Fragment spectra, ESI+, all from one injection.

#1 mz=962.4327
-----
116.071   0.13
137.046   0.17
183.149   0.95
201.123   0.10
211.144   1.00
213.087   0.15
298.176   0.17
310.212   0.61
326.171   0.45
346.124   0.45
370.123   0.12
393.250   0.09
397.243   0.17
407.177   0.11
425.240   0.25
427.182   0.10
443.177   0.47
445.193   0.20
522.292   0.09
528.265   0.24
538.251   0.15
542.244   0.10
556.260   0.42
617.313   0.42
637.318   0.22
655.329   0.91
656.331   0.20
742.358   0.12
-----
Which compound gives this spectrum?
Unassigned. RT = 128 s

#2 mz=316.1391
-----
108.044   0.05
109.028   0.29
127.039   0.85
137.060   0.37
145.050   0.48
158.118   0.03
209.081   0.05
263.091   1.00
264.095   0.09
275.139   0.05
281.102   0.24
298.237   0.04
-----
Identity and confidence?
Ion C14H22NO7+, likely [M+NH4]+ of C14H18O7; structure open. Estimated probability 0.99. RT = 128 s.
Peak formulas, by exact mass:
281.102 = C14H17O6+ (H2O + NH3 lost)
263.091 = C14H15O5+ (2 H2O + NH3 lost)
209.081 = C11H13O4+
145.050 = C6H9O4+
137.060 = C8H9O2+
127.039 = C6H7O3+
109.028 = C6H5O2+
Possible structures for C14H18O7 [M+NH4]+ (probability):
O=C(Cc1ccccc1)OCC1OC(O)C(O)C(O)C1O (in silico) 20%
O=CC(O)C(O)C(O)C(O)COC(=O)Cc1ccccc1 11%
none of these 69%

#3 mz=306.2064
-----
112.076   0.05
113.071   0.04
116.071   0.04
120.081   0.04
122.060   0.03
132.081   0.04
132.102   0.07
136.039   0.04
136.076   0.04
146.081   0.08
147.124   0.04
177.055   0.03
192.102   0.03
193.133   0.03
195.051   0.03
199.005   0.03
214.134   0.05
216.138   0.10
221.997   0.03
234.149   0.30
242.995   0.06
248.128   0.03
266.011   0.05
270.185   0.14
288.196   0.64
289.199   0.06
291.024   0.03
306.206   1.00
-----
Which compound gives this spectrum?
Ion C18H28NO3+, likely [M+H]+ of C18H27NO3; structure open. Estimated probability 0.88. RT = 130 s.
Peak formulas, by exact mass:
306.206 = C18H28NO3+ precursor
288.196 = C18H26NO2+ (H2O lost)
270.185 = C18H24NO+ (2 H2O lost)
248.128 = C14H18NO3+ (C4H10 lost)
234.149 = C14H20NO2+ (C4H8O lost)
216.138 = C14H18NO+ (C4H10O2 lost)
192.102 = C11H14NO2+
177.055 = C10H9O3+
146.081 = C6H12NO3+
136.076 = C8H10NO+
136.039 = C7H6NO2+
132.102 = C6H14NO2+
132.081 = C9H10N+
122.060 = C7H8NO+
120.081 = C8H10N+
116.071 = C5H10NO2+
112.076 = C6H10NO+
Possible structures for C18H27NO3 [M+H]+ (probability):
CCCCCC(O)C=CCNC(Cc1ccccc1)C(=O)O 20%
none of these 80%

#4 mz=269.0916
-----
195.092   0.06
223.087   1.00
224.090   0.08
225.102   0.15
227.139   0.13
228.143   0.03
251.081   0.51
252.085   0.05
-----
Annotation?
Ion C15H13N2O3+, likely [M+H]+ of C15H12N2O3; structure open. Estimated probability 0.91. RT = 131 s.
Peak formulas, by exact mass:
251.081 = C15H11N2O2+ (H2O lost)
225.102 = C14H13N2O+ (CO2 lost)
223.087 = C14H11N2O+ (CH2O2 lost)
195.092 = C13H11N2+ (C2H2O3 lost)

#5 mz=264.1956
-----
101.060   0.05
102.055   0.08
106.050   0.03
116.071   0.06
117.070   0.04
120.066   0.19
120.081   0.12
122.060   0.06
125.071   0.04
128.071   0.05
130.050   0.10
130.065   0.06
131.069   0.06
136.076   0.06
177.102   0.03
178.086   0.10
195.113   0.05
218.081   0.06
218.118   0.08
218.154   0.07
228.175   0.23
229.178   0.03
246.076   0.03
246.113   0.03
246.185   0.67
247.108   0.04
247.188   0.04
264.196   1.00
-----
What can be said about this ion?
Composition C16H26NO2+; not identified further. Estimated probability 0.97. RT = 132 s.
Peak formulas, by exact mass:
264.196 = C16H26NO2+ precursor
246.185 = C16H24NO+ (H2O lost)
228.175 = C16H22N+ (2 H2O lost)
218.154 = C14H20NO+ (C2H6O lost)
178.086 = C10H12NO2+ (C6H14 lost)
136.076 = C8H10NO+
130.065 = C9H8N+
128.071 = C6H10NO2+
122.060 = C7H8NO+
120.081 = C8H10N+
117.070 = C9H9+
116.071 = C5H10NO2+
102.055 = C4H8NO2+
101.060 = C5H9O2+

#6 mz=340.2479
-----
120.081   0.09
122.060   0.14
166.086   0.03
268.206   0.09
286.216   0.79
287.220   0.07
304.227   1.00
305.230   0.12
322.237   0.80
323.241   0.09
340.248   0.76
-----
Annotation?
Ion C19H34NO4+, likely [M+H]+ of C19H33NO4; structure open. Estimated probability 0.98. RT = 135 s.
Peak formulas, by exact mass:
340.248 = C19H34NO4+ precursor
322.237 = C19H32NO3+ (H2O lost)
304.227 = C19H30NO2+ (2 H2O lost)
286.216 = C19H28NO+ (3 H2O lost)
268.206 = C19H26N+ (H8O4 lost)
122.060 = C7H8NO+
120.081 = C8H10N+

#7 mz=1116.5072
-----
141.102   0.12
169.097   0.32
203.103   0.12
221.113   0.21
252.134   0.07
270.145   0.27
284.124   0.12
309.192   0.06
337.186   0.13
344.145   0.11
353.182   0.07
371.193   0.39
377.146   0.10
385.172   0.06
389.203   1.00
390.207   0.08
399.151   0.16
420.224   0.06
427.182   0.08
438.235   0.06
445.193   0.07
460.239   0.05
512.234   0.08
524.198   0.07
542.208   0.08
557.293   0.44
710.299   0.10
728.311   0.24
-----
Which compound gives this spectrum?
Unassigned. RT = 136 s

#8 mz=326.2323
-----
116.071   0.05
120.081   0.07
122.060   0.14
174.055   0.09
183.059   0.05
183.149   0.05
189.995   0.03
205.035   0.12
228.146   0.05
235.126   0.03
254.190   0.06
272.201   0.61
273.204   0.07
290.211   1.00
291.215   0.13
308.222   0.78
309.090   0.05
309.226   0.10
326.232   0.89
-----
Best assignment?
Ion C18H32NO4+, likely [M+H]+ of C18H31NO4; structure open. Estimated probability 0.97. RT = 139 s.
Peak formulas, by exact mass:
326.232 = C18H32NO4+ precursor
308.222 = C18H30NO3+ (H2O lost)
290.211 = C18H28NO2+ (2 H2O lost)
272.201 = C18H26NO+ (3 H2O lost)
254.190 = C18H24N+ (H8O4 lost)
122.060 = C7H8NO+
120.081 = C8H10N+
116.071 = C5H10NO2+

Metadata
Sample origin: Streptomyces sp.
MS platform: Q Exactive
Run details: medium: ISP-2 agar; time: 14 days; material: culture extract; method: C18 reversed phase, positive mode DDA, Q Exactive; extract: methanol
Data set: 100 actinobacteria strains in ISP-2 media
